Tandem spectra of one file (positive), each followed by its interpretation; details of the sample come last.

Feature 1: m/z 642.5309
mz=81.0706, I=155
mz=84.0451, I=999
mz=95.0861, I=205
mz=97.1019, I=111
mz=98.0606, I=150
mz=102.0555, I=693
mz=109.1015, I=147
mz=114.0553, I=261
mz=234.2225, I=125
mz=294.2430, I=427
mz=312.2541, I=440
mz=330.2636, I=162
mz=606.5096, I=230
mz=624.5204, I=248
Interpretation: The ion is C37H72NO7+. Estimated probability 0.98. Retention 13.0 min.
Peak assignments: 81.0706 C6H9+; 84.0451 C4H6NO+; 95.0861 C7H11+; 97.1019 C7H13+; 98.0606 C5H8NO+; 102.0555 C4H8NO2+; 109.1015 C8H13+; 114.0553 C5H8NO2+; 234.2225 C16H28N+; 294.2430 C18H32NO2+; 312.2541 C18H34NO3+; 330.2636 C18H36NO4+; 606.5096 C37H68NO5+ loss of 2 H2O; 624.5204 C37H70NO6+ loss of H2O

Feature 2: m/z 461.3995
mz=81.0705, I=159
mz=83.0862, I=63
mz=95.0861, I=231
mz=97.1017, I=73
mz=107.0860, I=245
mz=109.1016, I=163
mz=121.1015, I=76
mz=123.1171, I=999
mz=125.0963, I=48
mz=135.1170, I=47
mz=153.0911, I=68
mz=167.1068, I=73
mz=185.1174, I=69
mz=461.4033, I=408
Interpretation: The ion is C30H53O3+. Estimated probability 0.94. Retention 12.7 min.
Peak assignments: 81.0705 C6H9+; 83.0862 C6H11+; 95.0861 C7H11+; 97.1017 C7H13+; 107.0860 C8H11+; 109.1016 C8H13+; 121.1015 C9H13+; 123.1171 C9H15+; 125.0963 C8H13O+; 135.1170 C10H15+; 153.0911 C9H13O2+; 167.1068 C10H15O2+; 185.1174 C10H17O3+; 461.4033 C30H53O3+ precursor

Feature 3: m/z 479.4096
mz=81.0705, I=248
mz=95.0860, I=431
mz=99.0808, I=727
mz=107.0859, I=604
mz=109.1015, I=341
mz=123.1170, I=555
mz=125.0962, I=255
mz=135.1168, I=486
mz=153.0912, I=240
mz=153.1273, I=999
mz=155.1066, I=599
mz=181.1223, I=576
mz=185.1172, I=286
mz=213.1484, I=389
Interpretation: The ion is C30H55O4+. Estimated probability 0.99. Retention 12.6 min.
Peak assignments: 81.0705 C6H9+; 95.0860 C7H11+; 99.0808 C6H11O+; 107.0859 C8H11+; 109.1015 C8H13+; 123.1170 C9H15+; 125.0962 C8H13O+; 135.1168 C10H15+; 153.0912 C9H13O2+; 153.1273 C10H17O+; 155.1066 C9H15O2+; 181.1223 C11H17O2+; 185.1172 C10H17O3+; 213.1484 C12H21O3+

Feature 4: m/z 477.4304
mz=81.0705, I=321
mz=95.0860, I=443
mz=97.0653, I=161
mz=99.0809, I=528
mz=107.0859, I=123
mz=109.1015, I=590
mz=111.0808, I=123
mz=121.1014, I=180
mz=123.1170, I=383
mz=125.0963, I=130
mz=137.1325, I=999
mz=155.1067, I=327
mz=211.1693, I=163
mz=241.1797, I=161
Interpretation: The ion is C31H57O3+. Estimated probability 0.99. Retention 12.6 min.
Peak assignments: 81.0705 C6H9+; 95.0860 C7H11+; 97.0653 C6H9O+; 99.0809 C6H11O+; 107.0859 C8H11+; 109.1015 C8H13+; 111.0808 C7H11O+; 121.1014 C9H13+; 123.1170 C9H15+; 125.0963 C8H13O+; 137.1325 C10H17+; 155.1067 C9H15O2+; 211.1693 C13H23O2+; 241.1797 C14H25O3+

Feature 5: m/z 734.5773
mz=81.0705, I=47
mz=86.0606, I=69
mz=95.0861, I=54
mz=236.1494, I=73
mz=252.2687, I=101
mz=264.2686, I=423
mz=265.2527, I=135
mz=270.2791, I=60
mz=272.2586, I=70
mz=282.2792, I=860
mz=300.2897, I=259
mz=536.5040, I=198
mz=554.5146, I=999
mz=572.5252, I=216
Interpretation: Likely formula C40H79NO10 ([M+H]+, ion C40H80NO10+). Likely class: Sphingolipids. Estimated probability 0.99. Retention 12.8 min.
Peak assignments: 81.0705 C6H9+; 86.0606 C4H8NO+; 95.0861 C7H11+; 236.1494 C10H22NO5+; 252.2687 C17H34N+; 264.2686 C18H34N+; 265.2527 C18H33O+; 270.2791 C17H36NO+; 272.2586 C16H34NO2+; 282.2792 C18H36NO+; 300.2897 C18H38NO2+; 536.5040 C34H66NO3+ loss of C6H14O7; 554.5146 C34H68NO4+ loss of C6H12O6; 572.5252 C34H70NO5+ loss of C6H10O5

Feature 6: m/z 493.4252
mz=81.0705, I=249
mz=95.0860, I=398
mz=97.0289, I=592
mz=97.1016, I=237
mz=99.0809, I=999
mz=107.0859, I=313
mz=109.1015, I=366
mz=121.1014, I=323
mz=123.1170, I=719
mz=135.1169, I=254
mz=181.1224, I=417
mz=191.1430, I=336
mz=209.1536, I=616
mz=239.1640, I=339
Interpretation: Ion formula probably C31H57O4+. Estimated probability 0.80. Retention 12.4 min.
Peak assignments: 81.0705 C6H9+; 95.0860 C7H11+; 97.0289 C5H5O2+; 97.1016 C7H13+; 99.0809 C6H11O+; 107.0859 C8H11+; 109.1015 C8H13+; 121.1014 C9H13+; 123.1170 C9H15+; 135.1169 C10H15+; 181.1224 C11H17O2+; 191.1430 C13H19O+; 209.1536 C13H21O2+; 239.1640 C14H23O3+

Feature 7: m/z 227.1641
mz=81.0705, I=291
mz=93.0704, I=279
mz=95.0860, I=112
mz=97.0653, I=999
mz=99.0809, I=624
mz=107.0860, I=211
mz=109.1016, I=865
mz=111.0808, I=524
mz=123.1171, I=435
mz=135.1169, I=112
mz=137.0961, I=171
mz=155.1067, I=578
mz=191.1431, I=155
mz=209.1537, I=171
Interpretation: The ion is C13H23O3+. Estimated probability 1.00. Retention 12.3 min.
Peak assignments: 81.0705 C6H9+ loss of C7H14O3; 93.0704 C7H9+ loss of C6H14O3; 95.0860 C7H11+ loss of C6H12O3; 97.0653 C6H9O+ loss of C7H14O2; 99.0809 C6H11O+ loss of C7H12O2; 107.0860 C8H11+ loss of C5H12O3; 109.1016 C8H13+ loss of C5H10O3; 111.0808 C7H11O+ loss of C6H12O2; 123.1171 C9H15+ loss of C4H8O3; 135.1169 C10H15+ loss of C3H8O3; 137.0961 C9H13O+ loss of C4H10O2; 155.1067 C9H15O2+ loss of C4H8O; 191.1431 C13H19O+ loss of 2 H2O; 209.1537 C13H21O2+ loss of H2O

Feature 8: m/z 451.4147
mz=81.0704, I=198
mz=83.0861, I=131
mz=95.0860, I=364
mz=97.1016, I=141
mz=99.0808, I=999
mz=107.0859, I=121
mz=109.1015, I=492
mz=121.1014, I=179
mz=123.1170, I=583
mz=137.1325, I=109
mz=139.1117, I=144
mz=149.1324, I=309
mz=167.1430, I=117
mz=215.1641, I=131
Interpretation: The ion is C29H55O3+. Estimated probability 0.95. Retention 12.5 min.
Peak assignments: 81.0704 C6H9+; 83.0861 C6H11+; 95.0860 C7H11+; 97.1016 C7H13+; 99.0808 C6H11O+; 107.0859 C8H11+; 109.1015 C8H13+; 121.1014 C9H13+; 123.1170 C9H15+; 137.1325 C10H17+; 139.1117 C9H15O+; 149.1324 C11H17+; 167.1430 C11H19O+; 215.1641 C12H23O3+

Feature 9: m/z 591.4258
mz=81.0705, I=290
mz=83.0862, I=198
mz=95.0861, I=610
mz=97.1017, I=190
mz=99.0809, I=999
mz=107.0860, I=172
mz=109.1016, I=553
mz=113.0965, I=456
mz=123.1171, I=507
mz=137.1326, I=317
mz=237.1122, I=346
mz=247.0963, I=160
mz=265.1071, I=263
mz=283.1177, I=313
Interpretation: Ion formula probably C35H59O7+. Estimated probability 0.83. Retention 12.4 min.
Peak assignments: 81.0705 C6H9+; 83.0862 C6H11+; 95.0861 C7H11+; 97.1017 C7H13+; 99.0809 C6H11O+; 107.0860 C8H11+; 109.1016 C8H13+; 113.0965 C7H13O+; 123.1171 C9H15+; 137.1326 C10H17+; 237.1122 C13H17O4+; 247.0963 C14H15O4+; 265.1071 C14H17O5+; 283.1177 C14H19O6+

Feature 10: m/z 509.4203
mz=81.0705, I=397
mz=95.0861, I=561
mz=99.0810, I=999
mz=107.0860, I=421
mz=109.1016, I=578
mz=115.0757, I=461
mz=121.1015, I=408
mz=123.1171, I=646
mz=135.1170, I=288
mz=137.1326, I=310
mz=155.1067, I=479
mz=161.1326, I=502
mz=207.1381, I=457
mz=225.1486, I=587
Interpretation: Ion formula probably C31H57O5+. Estimated probability 0.61. Retention 12.4 min.
Peak assignments: 81.0705 C6H9+; 95.0861 C7H11+; 99.0810 C6H11O+; 107.0860 C8H11+; 109.1016 C8H13+; 115.0757 C6H11O2+; 121.1015 C9H13+; 123.1171 C9H15+; 135.1170 C10H15+; 137.1326 C10H17+; 155.1067 C9H15O2+; 161.1326 C12H17+; 207.1381 C13H19O2+; 225.1486 C13H21O3+

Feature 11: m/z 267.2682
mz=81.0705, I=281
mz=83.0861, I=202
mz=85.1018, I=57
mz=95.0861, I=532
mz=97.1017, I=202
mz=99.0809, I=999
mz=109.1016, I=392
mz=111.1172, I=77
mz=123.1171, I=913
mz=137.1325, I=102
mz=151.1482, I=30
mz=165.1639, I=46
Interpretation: The ion is C18H35O+. Estimated probability 1.00. Retention 12.5 min.
Peak assignments: 81.0705 C6H9+ loss of C12H26O; 83.0861 C6H11+ loss of C12H24O; 85.1018 C6H13+ loss of C12H22O; 95.0861 C7H11+ loss of C11H24O; 97.1017 C7H13+ loss of C11H22O; 99.0809 C6H11O+ loss of C12H24; 109.1016 C8H13+ loss of C10H22O; 111.1172 C8H15+ loss of C10H20O; 123.1171 C9H15+ loss of C9H20O; 137.1325 C10H17+ loss of C8H18O; 165.1639 C12H21+ loss of C6H14O

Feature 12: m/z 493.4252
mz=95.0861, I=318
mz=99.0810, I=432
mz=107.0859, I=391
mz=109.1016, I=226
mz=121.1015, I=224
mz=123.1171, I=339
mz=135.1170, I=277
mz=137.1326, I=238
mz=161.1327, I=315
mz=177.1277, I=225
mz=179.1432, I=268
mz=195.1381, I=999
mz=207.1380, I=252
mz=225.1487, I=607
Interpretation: Ion formula probably C31H57O4+. Estimated probability 0.61. Retention 13.0 min.
Peak assignments: 95.0861 C7H11+; 99.0810 C6H11O+; 107.0859 C8H11+; 109.1016 C8H13+; 121.1015 C9H13+; 123.1171 C9H15+; 135.1170 C10H15+; 137.1326 C10H17+; 161.1327 C12H17+; 177.1277 C12H17O+; 179.1432 C12H19O+; 195.1381 C12H19O2+; 207.1380 C13H19O2+; 225.1487 C13H21O3+

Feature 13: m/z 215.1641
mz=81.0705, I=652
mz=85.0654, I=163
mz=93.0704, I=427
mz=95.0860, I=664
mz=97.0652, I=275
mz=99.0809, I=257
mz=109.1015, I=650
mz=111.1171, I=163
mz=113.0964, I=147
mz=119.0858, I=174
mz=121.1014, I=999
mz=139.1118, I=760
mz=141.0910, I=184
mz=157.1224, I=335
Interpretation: The ion is C12H23O3+. Estimated probability 1.00. Retention 12.6 min.
Peak assignments: 81.0705 C6H9+ loss of C6H14O3; 85.0654 C5H9O+ loss of C7H14O2; 93.0704 C7H9+ loss of C5H14O3; 95.0860 C7H11+ loss of C5H12O3; 97.0652 C6H9O+ loss of C6H14O2; 99.0809 C6H11O+ loss of C6H12O2; 109.1015 C8H13+ loss of C4H10O3; 111.1171 C8H15+ loss of C4H8O3; 113.0964 C7H13O+ loss of C5H10O2; 119.0858 C9H11+ loss of C3H12O3; 121.1014 C9H13+ loss of C3H10O3; 139.1118 C9H15O+ loss of C3H8O2; 141.0910 C8H13O2+ loss of C4H10O; 157.1224 C9H17O2+ loss of C3H6O

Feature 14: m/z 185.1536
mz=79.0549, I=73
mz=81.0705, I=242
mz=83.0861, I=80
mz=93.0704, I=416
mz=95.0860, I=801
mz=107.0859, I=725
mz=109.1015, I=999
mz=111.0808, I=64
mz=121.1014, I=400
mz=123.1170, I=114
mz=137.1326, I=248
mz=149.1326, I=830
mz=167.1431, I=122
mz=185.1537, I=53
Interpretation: The ion is C11H21O2+. Estimated probability 1.00. Retention 12.5 min.
Peak assignments: 79.0549 C6H7+ loss of C5H14O2; 81.0705 C6H9+ loss of C5H12O2; 83.0861 C6H11+ loss of C5H10O2; 93.0704 C7H9+ loss of C4H12O2; 95.0860 C7H11+ loss of C4H10O2; 107.0859 C8H11+ loss of C3H10O2; 109.1015 C8H13+ loss of C3H8O2; 111.0808 C7H11O+ loss of C4H10O; 121.1014 C9H13+ loss of C2H8O2; 123.1170 C9H15+ loss of C2H6O2; 137.1326 C10H17+ loss of CH4O2; 149.1326 C11H17+ loss of 2 H2O; 167.1431 C11H19O+ loss of H2O; 185.1537 C11H21O2+ precursor

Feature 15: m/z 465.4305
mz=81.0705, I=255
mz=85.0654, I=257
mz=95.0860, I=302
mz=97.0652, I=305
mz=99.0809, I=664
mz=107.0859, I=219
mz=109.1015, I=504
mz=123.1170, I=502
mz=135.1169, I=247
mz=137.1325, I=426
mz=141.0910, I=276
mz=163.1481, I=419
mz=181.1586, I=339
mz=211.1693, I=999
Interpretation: Ion formula probably C30H57O3+. Estimated probability 0.76. Retention 12.9 min.
Peak assignments: 81.0705 C6H9+; 85.0654 C5H9O+; 95.0860 C7H11+; 97.0652 C6H9O+; 99.0809 C6H11O+; 107.0859 C8H11+; 109.1015 C8H13+; 123.1170 C9H15+; 135.1169 C10H15+; 137.1325 C10H17+; 141.0910 C8H13O2+; 163.1481 C12H19+; 181.1586 C12H21O+; 211.1693 C13H23O2+

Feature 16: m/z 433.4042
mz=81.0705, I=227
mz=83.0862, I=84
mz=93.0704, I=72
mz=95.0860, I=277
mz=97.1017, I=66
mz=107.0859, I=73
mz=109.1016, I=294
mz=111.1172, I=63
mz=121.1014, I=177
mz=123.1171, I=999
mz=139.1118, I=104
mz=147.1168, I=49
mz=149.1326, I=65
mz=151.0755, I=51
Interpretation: The ion is C29H53O2+. Estimated probability 1.00. Retention 12.5 min.
Peak assignments: 81.0705 C6H9+; 83.0862 C6H11+; 93.0704 C7H9+; 95.0860 C7H11+; 97.1017 C7H13+; 107.0859 C8H11+; 109.1016 C8H13+; 111.1172 C8H15+; 121.1014 C9H13+; 123.1171 C9H15+; 139.1118 C9H15O+; 147.1168 C11H15+; 149.1326 C11H17+; 151.0755 C9H11O2+

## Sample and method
Source given for the study: environmental samples
Acquired on: Q Exactive
Preparation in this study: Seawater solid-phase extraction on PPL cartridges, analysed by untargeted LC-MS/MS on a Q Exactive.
Extract: PPL solid-phase extraction
Material: coastal sea water DOM
Title: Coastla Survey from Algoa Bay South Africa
